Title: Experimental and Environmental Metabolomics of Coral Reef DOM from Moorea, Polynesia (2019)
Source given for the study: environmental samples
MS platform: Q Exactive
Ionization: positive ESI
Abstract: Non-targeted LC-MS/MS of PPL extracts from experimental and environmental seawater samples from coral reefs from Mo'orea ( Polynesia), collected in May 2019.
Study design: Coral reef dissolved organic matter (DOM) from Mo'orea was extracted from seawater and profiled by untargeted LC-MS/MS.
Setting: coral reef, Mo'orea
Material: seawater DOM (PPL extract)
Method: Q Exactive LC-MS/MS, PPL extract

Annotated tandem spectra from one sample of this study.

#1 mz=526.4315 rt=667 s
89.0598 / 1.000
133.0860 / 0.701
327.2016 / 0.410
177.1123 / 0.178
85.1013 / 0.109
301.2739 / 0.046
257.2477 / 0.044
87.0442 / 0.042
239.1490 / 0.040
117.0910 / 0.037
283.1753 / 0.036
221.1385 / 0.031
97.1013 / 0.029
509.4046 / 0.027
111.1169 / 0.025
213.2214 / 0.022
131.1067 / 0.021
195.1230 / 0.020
C27H60NO8+; most likely C27H56O8 as [M+NH4]+. No structure assigned. Estimated probability 0.98.
Chance of each structure for C27H56O8 [M+NH4]+: CCCCCCCCCCCCCOCCOCCOCCOCCOCCOCCOCCO: 19% | CCCCCCCCCCCC(C)OCCOCCOCCOCCOCCOCCOCCO (in silico): 10% | none of these: 71%
Peak assignments: m/z 327.2016 C14H31O8+ (loss of C13H29N) | m/z 257.2477 C16H33O2+ | m/z 239.1490 C10H23O6+ | m/z 87.0442 C4H7O2+ | m/z 85.1013 C6H13+

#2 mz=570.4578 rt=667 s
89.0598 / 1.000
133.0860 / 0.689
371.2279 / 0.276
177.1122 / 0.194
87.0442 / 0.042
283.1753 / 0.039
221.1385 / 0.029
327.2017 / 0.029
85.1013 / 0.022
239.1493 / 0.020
C29H64NO9+; most likely C29H60O9 as [M+NH4]+. No structure assigned. Estimated probability 0.96.
Chance of each structure for C29H60O9 [M+NH4]+: CCCCCCCCCCCC(C)OCCOCCOCCOCCOCCOCCOCCOCCO: 26% | CCCCCCCCCCCCCOCCOCCOCCOCCOCCOCCOCCOCCO: 14% | CCCCCCCCCCC(CC)OCCOCCOCCOCCOCCOCCOCCOCCO (in silico): 4% | CCCCCCC(CCCCCC)OCCOCCOCCOCCOCCOCCOCCOCCO (in silico): 3% | none of these: 53%
Peak assignments: m/z 371.2279 C16H35O9+ (loss of C13H29N) | m/z 177.1122 C8H17O4+ | m/z 133.0860 C6H13O3+ | m/z 89.0598 C4H9O2+ | m/z 87.0442 C4H7O2+

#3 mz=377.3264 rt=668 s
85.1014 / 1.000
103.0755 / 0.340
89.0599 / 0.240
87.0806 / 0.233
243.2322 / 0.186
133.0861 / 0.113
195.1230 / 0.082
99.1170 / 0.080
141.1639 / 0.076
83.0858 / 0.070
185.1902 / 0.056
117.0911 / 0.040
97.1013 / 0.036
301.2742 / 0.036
C21H45O5+; most likely C21H44O5 as [M+H]+. No structure assigned. Estimated probability 0.96.
Peak assignments: m/z 243.2322 C15H31O2+ (loss of C6H14O3) | m/z 195.1230 C8H19O5+ (loss of C13H26) | m/z 185.1902 C12H25O+ (loss of C9H20O4) | m/z 141.1639 C10H21+ | m/z 117.0911 C6H13O2+ | m/z 103.0755 C5H11O2+ | m/z 99.1170 C7H15+ | m/z 87.0806 C5H11O+ | m/z 85.1014 C6H13+ | m/z 83.0858 C6H11+

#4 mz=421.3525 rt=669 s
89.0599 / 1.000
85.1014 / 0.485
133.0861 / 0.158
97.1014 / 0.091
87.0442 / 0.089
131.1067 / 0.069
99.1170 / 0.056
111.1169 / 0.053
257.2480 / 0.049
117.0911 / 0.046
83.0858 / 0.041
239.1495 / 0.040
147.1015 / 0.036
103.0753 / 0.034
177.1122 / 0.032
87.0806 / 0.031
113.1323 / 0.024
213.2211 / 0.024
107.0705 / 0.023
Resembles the [M+H]+ spectrum of Laureth-5 (CCCCCCCCCCCCOCCOCCOCCOCCOCCO, m/z 407.3367); the precursor differs by +CH2. Formula C23H48O6, [M+H]+. Most simply one more CH2 (methylated form or homolog), position undetermined. The formula is firmer than the structure.
Peak assignments: m/z 239.1495 C10H23O6+ (loss of C13H26) | m/z 147.1015 C7H15O3+ | m/z 131.1067 C7H15O2+ | m/z 117.0911 C6H13O2+ | m/z 113.1323 C8H17+ | m/z 111.1169 C8H15+ | m/z 103.0753 C5H11O2+ | m/z 99.1170 C7H15+ | m/z 97.1014 C7H13+ | m/z 87.0806 C5H11O+ | m/z 87.0442 C4H7O2+ | m/z 85.1014 C6H13+ | m/z 83.0858 C6H11+

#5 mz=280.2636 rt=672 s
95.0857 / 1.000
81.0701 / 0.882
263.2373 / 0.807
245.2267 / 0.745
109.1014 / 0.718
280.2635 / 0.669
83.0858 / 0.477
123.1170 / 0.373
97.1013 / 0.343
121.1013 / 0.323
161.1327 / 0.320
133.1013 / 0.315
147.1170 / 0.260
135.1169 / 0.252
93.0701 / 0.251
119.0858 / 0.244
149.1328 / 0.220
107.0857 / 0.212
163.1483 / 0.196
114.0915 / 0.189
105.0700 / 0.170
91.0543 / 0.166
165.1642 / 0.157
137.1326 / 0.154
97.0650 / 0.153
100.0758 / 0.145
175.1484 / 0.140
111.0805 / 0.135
Ion formula C18H34NO+; adduct and structure open. Estimated probability 0.99.
Peak assignments: m/z 280.2635 precursor | m/z 263.2373 C18H31O+ (loss of NH3) | m/z 245.2267 C18H29+ (loss of H2O + NH3) | m/z 165.1642 C12H21+ (loss of C6H13NO) | m/z 163.1483 C12H19+ (loss of C6H15NO) | m/z 149.1328 C11H17+ (loss of C7H17NO) | m/z 147.1170 C11H15+ (loss of C7H19NO) | m/z 137.1326 C10H17+ (loss of C8H17NO) | m/z 135.1169 C10H15+ (loss of C8H19NO) | m/z 133.1013 C10H13+ (loss of C8H21NO) | m/z 123.1170 C9H15+ (loss of C9H19NO) | m/z 121.1013 C9H13+ (loss of C9H21NO) | m/z 119.0858 C9H11+ (loss of C9H23NO) | m/z 114.0915 C6H12NO+ (loss of C12H22) | m/z 111.0805 C7H11O+ (loss of C11H23N) | m/z 109.1014 C8H13+ (loss of C10H21NO) | m/z 107.0857 C8H11+ (loss of C10H23NO) | m/z 105.0700 C8H9+ (loss of C10H25NO) | m/z 100.0758 C5H10NO+ (loss of C13H24) | m/z 97.1013 C7H13+ (loss of C11H21NO) | m/z 97.0650 C6H9O+ (loss of C12H25N) | m/z 95.0857 C7H11+ (loss of C11H23NO) | m/z 93.0701 C7H9+ (loss of C11H25NO) | m/z 91.0543 C7H7+ (loss of C11H27NO) | m/z 83.0858 C6H11+ (loss of C12H23NO) | m/z 81.0701 C6H9+ (loss of C12H25NO)

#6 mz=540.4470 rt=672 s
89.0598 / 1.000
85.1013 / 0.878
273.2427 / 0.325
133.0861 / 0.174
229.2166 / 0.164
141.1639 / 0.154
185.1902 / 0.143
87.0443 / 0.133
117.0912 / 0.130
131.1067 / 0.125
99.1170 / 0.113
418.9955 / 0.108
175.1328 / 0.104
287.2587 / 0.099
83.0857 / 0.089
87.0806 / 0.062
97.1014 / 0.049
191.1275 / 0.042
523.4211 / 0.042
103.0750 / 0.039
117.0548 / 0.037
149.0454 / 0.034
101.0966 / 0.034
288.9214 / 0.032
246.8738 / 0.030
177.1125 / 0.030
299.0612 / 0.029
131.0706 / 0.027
C28H62NO8+; most likely C28H58O8 as [M+NH4]+. No structure assigned. Likely class: Organooxygen compounds. Estimated probability 0.96.
Peak assignments: m/z 523.4211 C28H59O8+ (loss of NH3) | m/z 287.2587 C17H35O3+ | m/z 273.2427 C16H33O3+ | m/z 229.2166 C14H29O2+ | m/z 191.1275 C9H19O4+ | m/z 185.1902 C12H25O+ | m/z 175.1328 C9H19O3+ | m/z 141.1639 C10H21+ | m/z 131.1067 C7H15O2+ | m/z 117.0912 C6H13O2+ | m/z 99.1170 C7H15+ | m/z 97.1014 C7H13+ | m/z 87.0806 C5H11O+ | m/z 87.0443 C4H7O2+ | m/z 85.1013 C6H13+ | m/z 83.0857 C6H11+

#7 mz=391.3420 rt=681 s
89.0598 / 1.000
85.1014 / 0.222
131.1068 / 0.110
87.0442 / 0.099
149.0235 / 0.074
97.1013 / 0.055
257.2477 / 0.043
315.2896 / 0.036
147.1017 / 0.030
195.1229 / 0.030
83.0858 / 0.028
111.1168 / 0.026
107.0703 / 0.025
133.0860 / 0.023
Ion formula C22H47O5+; adduct and structure open. Estimated probability 1.00.
Peak assignments: m/z 257.2477 C16H33O2+ (loss of C6H14O3) | m/z 131.1068 C7H15O2+ | m/z 97.1013 C7H13+ | m/z 87.0442 C4H7O2+ | m/z 85.1014 C6H13+

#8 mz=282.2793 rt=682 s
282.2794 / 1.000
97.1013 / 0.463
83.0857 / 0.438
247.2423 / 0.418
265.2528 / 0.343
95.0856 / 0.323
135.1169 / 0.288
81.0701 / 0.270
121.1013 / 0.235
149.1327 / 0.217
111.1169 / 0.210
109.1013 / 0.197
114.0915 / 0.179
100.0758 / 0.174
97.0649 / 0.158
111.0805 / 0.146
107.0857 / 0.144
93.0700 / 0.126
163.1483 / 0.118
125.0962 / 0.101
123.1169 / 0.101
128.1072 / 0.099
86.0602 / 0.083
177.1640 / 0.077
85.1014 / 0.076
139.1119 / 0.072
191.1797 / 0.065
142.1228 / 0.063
Ion formula C18H36NO+; adduct and structure open. Estimated probability 1.00.
Peak assignments: m/z 282.2794 precursor | m/z 265.2528 C18H33O+ (loss of NH3) | m/z 247.2423 C18H31+ (loss of H2O + NH3) | m/z 149.1327 C11H17+ (loss of C7H19NO) | m/z 142.1228 C8H16NO+ (loss of C10H20) | m/z 139.1119 C9H15O+ (loss of C9H21N) | m/z 135.1169 C10H15+ (loss of C8H21NO) | m/z 128.1072 C7H14NO+ (loss of C11H22) | m/z 125.0962 C8H13O+ (loss of C10H23N) | m/z 123.1169 C9H15+ (loss of C9H21NO) | m/z 121.1013 C9H13+ (loss of C9H23NO) | m/z 114.0915 C6H12NO+ (loss of C12H24) | m/z 111.1169 C8H15+ (loss of C10H21NO) | m/z 111.0805 C7H11O+ (loss of C11H25N) | m/z 109.1013 C8H13+ (loss of C10H23NO) | m/z 107.0857 C8H11+ (loss of C10H25NO) | m/z 100.0758 C5H10NO+ (loss of C13H26) | m/z 97.1013 C7H13+ (loss of C11H23NO) | m/z 97.0649 C6H9O+ (loss of C12H27N) | m/z 95.0856 C7H11+ (loss of C11H25NO) | m/z 93.0700 C7H9+ (loss of C11H27NO) | m/z 86.0602 C4H8NO+ (loss of C14H28) | m/z 85.1014 C6H13+ (loss of C12H23NO) | m/z 83.0857 C6H11+ (loss of C12H25NO) | m/z 81.0701 C6H9+

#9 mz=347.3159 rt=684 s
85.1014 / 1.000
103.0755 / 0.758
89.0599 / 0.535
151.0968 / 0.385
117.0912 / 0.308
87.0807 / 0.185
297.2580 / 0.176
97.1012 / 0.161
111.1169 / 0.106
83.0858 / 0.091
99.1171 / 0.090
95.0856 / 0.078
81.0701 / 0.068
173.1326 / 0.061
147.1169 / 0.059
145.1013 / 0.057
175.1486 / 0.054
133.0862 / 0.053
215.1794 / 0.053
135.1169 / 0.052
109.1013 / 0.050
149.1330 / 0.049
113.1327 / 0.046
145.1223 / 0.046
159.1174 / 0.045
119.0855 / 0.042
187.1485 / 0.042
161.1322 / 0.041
C20H43O4+; most likely C20H42O4 as [M+H]+. No structure assigned. Estimated probability 0.91.
Peak assignments: m/z 175.1486 C13H19+ (loss of C7H24O4) | m/z 161.1322 C12H17+ (loss of C8H26O4) | m/z 151.0968 C6H15O4+ (loss of C14H28) | m/z 149.1330 C11H17+ (loss of C9H26O4) | m/z 147.1169 C11H15+ | m/z 145.1223 C8H17O2+ | m/z 135.1169 C10H15+ | m/z 119.0855 C9H11+ | m/z 117.0912 C6H13O2+ | m/z 113.1327 C8H17+ | m/z 111.1169 C8H15+ | m/z 109.1013 C8H13+ | m/z 103.0755 C5H11O2+ | m/z 99.1171 C7H15+ | m/z 97.1012 C7H13+ | m/z 95.0856 C7H11+ | m/z 87.0807 C5H11O+ | m/z 85.1014 C6H13+ | m/z 83.0858 C6H11+ | m/z 81.0701 C6H9+

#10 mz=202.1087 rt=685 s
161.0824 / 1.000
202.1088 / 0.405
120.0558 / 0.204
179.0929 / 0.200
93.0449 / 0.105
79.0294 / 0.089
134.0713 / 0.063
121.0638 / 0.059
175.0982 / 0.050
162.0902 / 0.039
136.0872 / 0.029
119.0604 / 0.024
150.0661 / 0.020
Ion formula C10H12N5+; adduct and structure open. Estimated probability 0.99.
Peak assignments: m/z 202.1088 precursor | m/z 175.0982 C9H11N4+ (loss of HCN) | m/z 161.0824 C8H9N4+ (loss of C2H3N) | m/z 134.0713 C7H8N3+ (loss of C3H4N2) | m/z 120.0558 C6H6N3+ (loss of C4H6N2) | m/z 93.0449 C5H5N2+ (loss of C5H7N3) | m/z 79.0294 C4H3N2+ (loss of C6H9N3)

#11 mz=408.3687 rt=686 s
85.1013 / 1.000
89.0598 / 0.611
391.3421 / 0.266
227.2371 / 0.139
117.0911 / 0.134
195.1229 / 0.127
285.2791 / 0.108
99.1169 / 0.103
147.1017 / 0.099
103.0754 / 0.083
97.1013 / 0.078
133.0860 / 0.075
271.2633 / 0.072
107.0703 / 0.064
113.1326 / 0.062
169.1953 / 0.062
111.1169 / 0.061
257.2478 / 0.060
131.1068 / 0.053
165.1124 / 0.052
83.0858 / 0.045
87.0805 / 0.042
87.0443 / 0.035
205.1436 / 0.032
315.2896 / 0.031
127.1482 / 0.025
C22H50NO5+; most likely C22H46O5 as [M+NH4]+. No structure assigned. Estimated probability 0.94.
Chance of each structure for C22H46O5 [M+NH4]+: CCCCCCCCCCCCOCCOCCOCC(C)OCC(C)O (in silico): 5% | 2-[2-[2-(2-tetradecoxyethoxy)ethoxy]ethoxy]ethanol, CCCCCCCCCCCCCCOCCOCCOCCOCCO: 5% | none of these: 90%
Peak assignments: m/z 391.3421 C22H47O5+ (loss of NH3) | m/z 195.1229 C8H19O5+ | m/z 169.1953 C12H25+ | m/z 165.1124 C7H17O4+ | m/z 147.1017 C7H15O3+ | m/z 131.1068 C7H15O2+ | m/z 117.0911 C6H13O2+ | m/z 113.1326 C8H17+ | m/z 111.1169 C8H15+ | m/z 107.0703 C4H11O3+ | m/z 103.0754 C5H11O2+ | m/z 99.1169 C7H15+ | m/z 97.1013 C7H13+ | m/z 87.0805 C5H11O+ | m/z 85.1013 C6H13+ | m/z 83.0858 C6H11+

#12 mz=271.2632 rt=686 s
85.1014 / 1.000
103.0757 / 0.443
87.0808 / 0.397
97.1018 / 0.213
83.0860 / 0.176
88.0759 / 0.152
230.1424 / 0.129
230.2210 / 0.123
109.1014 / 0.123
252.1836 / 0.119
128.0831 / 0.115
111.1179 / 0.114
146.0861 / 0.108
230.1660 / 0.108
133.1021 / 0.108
C17H35O2+; most likely C17H34O2 as [M+H]+. No structure assigned. Likely class: Fatty Acyls. Estimated probability 0.90.
Peak assignments: m/z 111.1179 C8H15+ (loss of C9H20O2) | m/z 109.1014 C8H13+ (loss of C9H22O2) | m/z 103.0757 C5H11O2+ (loss of C12H24) | m/z 97.1018 C7H13+ (loss of C10H22O2) | m/z 87.0808 C5H11O+ (loss of C12H24O) | m/z 85.1014 C6H13+ (loss of C11H22O2) | m/z 83.0860 C6H11+ (loss of C11H24O2)

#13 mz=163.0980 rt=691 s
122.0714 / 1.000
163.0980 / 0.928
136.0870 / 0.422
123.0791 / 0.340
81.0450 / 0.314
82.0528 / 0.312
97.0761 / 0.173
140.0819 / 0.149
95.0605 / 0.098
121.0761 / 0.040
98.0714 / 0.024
Ion formula C8H11N4+; adduct and structure open. Estimated probability 1.00.
Peak assignments: m/z 163.0980 precursor | m/z 136.0870 C7H10N3+ (loss of HCN) | m/z 123.0791 C6H9N3+• | m/z 122.0714 C6H8N3+ (loss of C2H3N) | m/z 97.0761 C5H9N2+ (loss of C3H2N2) | m/z 95.0605 C5H7N2+ (loss of C3H4N2) | m/z 81.0450 C4H5N2+ (loss of C4H6N2)

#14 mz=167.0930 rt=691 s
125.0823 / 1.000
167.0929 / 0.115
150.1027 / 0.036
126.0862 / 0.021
C7H11N4O+; most likely C7H10N4O as [M+H]+. No structure assigned. Estimated probability 0.95.
Chance of each structure for C7H10N4O [M+H]+: CC(=O)Nc1nc(C)nc(C)n1 (in silico): 6% | CC(=O)Nc1nnc(C)c(C)n1 (in silico): 5% | N-[6-(methylamino)pyrimidin-4-yl]acetamide, CNc1cc(NC(C)=O)ncn1: 4% | none of these: 85%
Peak assignments: m/z 167.0929 precursor | m/z 125.0823 C5H9N4+ (loss of C2H2O)

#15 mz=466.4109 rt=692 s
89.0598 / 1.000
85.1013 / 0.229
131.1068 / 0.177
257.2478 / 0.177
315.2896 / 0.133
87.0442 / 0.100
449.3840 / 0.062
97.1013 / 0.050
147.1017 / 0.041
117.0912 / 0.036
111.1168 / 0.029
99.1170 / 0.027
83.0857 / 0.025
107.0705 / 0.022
C25H56NO6+; most likely C25H52O6 as [M+NH4]+. No structure assigned. Likely class: Organooxygen compounds. Estimated probability 0.96.
Chance of each structure for C25H52O6 [M+NH4]+: CCCCCCCCCCCCOCCOCCOCC(C)OCC(C)OCC(C)O (in silico): 11% | CCCCCCCCCCCCOCC(C)OCC(C)OCC(C)OCCOCCO: 6% | none of these: 83%
Peak assignments: m/z 449.3840 C25H53O6+ (loss of NH3) | m/z 147.1017 C7H15O3+ | m/z 131.1068 C7H15O2+ | m/z 97.1013 C7H13+ | m/z 87.0442 C4H7O2+ | m/z 85.1013 C6H13+

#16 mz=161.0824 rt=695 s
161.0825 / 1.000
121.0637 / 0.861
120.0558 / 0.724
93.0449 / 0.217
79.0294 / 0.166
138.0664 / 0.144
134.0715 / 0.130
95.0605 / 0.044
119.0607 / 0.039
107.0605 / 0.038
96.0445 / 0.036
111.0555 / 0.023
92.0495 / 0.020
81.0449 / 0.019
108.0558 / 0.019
Ion formula C8H9N4+; adduct and structure open. Estimated probability 1.00.
Peak assignments: m/z 161.0825 precursor | m/z 134.0715 C7H8N3+ (loss of HCN) | m/z 121.0637 C6H7N3+• | m/z 120.0558 C6H6N3+ (loss of C2H3N) | m/z 119.0607 C7H7N2+ (loss of CH2N2) | m/z 107.0605 C6H7N2+ (loss of C2H2N2) | m/z 95.0605 C5H7N2+ (loss of C3H2N2) | m/z 93.0449 C5H5N2+ (loss of C3H4N2) | m/z 79.0294 C4H3N2+ (loss of C4H6N2)

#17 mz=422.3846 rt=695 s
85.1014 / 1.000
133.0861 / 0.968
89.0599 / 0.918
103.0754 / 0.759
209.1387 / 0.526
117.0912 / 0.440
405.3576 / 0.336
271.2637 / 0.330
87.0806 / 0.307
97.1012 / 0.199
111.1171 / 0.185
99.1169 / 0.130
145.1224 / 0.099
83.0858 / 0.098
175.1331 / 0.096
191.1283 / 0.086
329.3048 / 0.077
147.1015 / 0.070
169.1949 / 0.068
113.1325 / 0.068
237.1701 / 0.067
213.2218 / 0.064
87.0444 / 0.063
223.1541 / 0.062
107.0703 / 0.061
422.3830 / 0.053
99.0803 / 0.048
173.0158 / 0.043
C23H52NO5+; most likely C23H48O5 as [M+NH4]+. No structure assigned. Likely class: Organooxygen compounds. Estimated probability 0.91.
Chance of each structure for C23H48O5 [M+NH4]+: CCCCCCCCCCCCOCCOCC(C)OCC(C)OCC(C)O (in silico): 17% | none of these: 83%
Peak assignments: m/z 422.3830 precursor | m/z 405.3576 C23H49O5+ (loss of NH3) | m/z 329.3048 C20H41O3+ (loss of C3H11NO2) | m/z 237.1701 C11H25O5+ (loss of C12H27N) | m/z 223.1541 C10H23O5+ (loss of C13H29N) | m/z 213.2218 C14H29O+ | m/z 209.1387 C9H21O5+ | m/z 191.1283 C9H19O4+ | m/z 175.1331 C9H19O3+ | m/z 169.1949 C12H25+ | m/z 147.1015 C7H15O3+ | m/z 145.1224 C8H17O2+ | m/z 117.0912 C6H13O2+ | m/z 113.1325 C8H17+ | m/z 111.1171 C8H15+ | m/z 107.0703 C4H11O3+ | m/z 103.0754 C5H11O2+ | m/z 99.1169 C7H15+ | m/z 99.0803 C6H11O+ | m/z 97.1012 C7H13+ | m/z 87.0806 C5H11O+ | m/z 87.0444 C4H7O2+ | m/z 85.1014 C6H13+ | m/z 83.0858 C6H11+

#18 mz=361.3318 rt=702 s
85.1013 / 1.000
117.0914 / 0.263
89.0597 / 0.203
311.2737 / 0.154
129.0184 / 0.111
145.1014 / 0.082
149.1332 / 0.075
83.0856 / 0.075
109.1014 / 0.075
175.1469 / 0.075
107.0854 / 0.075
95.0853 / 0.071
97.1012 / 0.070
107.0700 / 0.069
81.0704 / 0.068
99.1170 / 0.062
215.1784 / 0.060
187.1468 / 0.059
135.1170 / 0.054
Ion formula C21H45O4+; adduct and structure open. Estimated probability 1.00.
Peak assignments: m/z 149.1332 C11H17+ | m/z 135.1170 C10H15+ | m/z 117.0914 C6H13O2+ | m/z 109.1014 C8H13+ | m/z 107.0854 C8H11+ | m/z 107.0700 C4H11O3+ | m/z 99.1170 C7H15+ | m/z 97.1012 C7H13+ | m/z 95.0853 C7H11+ | m/z 85.1013 C6H13+ | m/z 83.0856 C6H11+ | m/z 81.0704 C6H9+

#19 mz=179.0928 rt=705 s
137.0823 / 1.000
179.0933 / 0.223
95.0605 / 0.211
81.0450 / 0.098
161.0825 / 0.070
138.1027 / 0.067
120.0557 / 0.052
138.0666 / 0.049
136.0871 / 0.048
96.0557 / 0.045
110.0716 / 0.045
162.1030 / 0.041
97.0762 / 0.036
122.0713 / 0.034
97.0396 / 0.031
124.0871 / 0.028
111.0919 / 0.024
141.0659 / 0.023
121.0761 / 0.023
Ion formula C8H11N4O+; adduct and structure open. Estimated probability 0.96.
Peak assignments: m/z 179.0933 precursor | m/z 161.0825 C8H9N4+ (loss of H2O) | m/z 138.0666 C6H8N3O+ (loss of C2H3N) | m/z 137.0823 C6H9N4+ (loss of C2H2O) | m/z 136.0871 C7H10N3+ (loss of HNCO) | m/z 120.0557 C6H6N3+ (loss of C2H5NO) | m/z 110.0716 C5H8N3+ (loss of C3H3NO) | m/z 96.0557 C4H6N3+ (loss of C4H5NO) | m/z 95.0605 C5H7N2+ (loss of C3H4N2O) | m/z 81.0450 C4H5N2+ (loss of C4H6N2O)

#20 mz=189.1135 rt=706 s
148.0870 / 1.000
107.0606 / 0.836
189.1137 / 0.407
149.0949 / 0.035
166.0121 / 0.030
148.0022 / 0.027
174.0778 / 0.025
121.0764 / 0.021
Ion formula C10H13N4+; adduct and structure open. Estimated probability 0.99.
Peak assignments: m/z 189.1137 precursor | m/z 148.0870 C8H10N3+ (loss of C2H3N) | m/z 107.0606 C6H7N2+ (loss of C4H6N2)

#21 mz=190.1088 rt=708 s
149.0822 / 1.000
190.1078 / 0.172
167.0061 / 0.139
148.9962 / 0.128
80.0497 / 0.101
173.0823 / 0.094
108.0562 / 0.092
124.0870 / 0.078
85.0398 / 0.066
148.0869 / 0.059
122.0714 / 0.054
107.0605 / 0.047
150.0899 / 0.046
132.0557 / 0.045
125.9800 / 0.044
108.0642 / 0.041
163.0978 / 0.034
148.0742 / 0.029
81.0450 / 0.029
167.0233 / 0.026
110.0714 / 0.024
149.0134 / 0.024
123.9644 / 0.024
Ion formula C9H12N5+; adduct and structure open. Estimated probability 0.99.
Peak assignments: m/z 190.1078 precursor | m/z 173.0823 C9H9N4+ (loss of NH3) | m/z 149.0822 C7H9N4+ (loss of C2H3N) | m/z 148.0869 C8H10N3+ (loss of CH2N2) | m/z 132.0557 C7H6N3+ (loss of C2H6N2) | m/z 124.0870 C6H10N3+ (loss of C3H2N2) | m/z 122.0714 C6H8N3+ (loss of C3H4N2) | m/z 108.0562 C5H6N3+ (loss of C4H6N2) | m/z 107.0605 C6H7N2+ (loss of C3H5N3) | m/z 80.0497 C5H6N+ (loss of C4H6N4)

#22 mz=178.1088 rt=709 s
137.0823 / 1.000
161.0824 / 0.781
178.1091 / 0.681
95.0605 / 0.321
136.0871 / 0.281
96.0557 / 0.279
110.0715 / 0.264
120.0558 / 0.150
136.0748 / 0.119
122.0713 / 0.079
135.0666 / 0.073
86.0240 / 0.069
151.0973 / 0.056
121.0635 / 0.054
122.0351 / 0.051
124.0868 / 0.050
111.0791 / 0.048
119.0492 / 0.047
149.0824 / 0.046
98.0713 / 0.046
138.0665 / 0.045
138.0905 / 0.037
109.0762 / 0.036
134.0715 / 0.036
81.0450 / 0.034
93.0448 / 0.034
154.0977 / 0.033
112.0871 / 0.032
Ion formula C8H12N5+; adduct and structure open. Estimated probability 1.00.
Peak assignments: m/z 178.1091 precursor | m/z 161.0824 C8H9N4+ (loss of NH3) | m/z 151.0973 C7H11N4+ (loss of HCN) | m/z 149.0824 C7H9N4+ (loss of CH3N) | m/z 137.0823 C6H9N4+ (loss of C2H3N) | m/z 136.0871 C7H10N3+ (loss of CH2N2) | m/z 136.0748 C6H8N4+• | m/z 135.0666 C6H7N4+ (loss of C2H5N) | m/z 124.0868 C6H10N3+ (loss of C2H2N2) | m/z 122.0713 C6H8N3+ (loss of C2H4N2) | m/z 120.0558 C6H6N3+ (loss of C2H6N2) | m/z 110.0715 C5H8N3+ (loss of C3H4N2) | m/z 98.0713 C4H8N3+ (loss of C4H4N2) | m/z 96.0557 C4H6N3+ (loss of C4H6N2) | m/z 95.0605 C5H7N2+ (loss of C3H5N3)
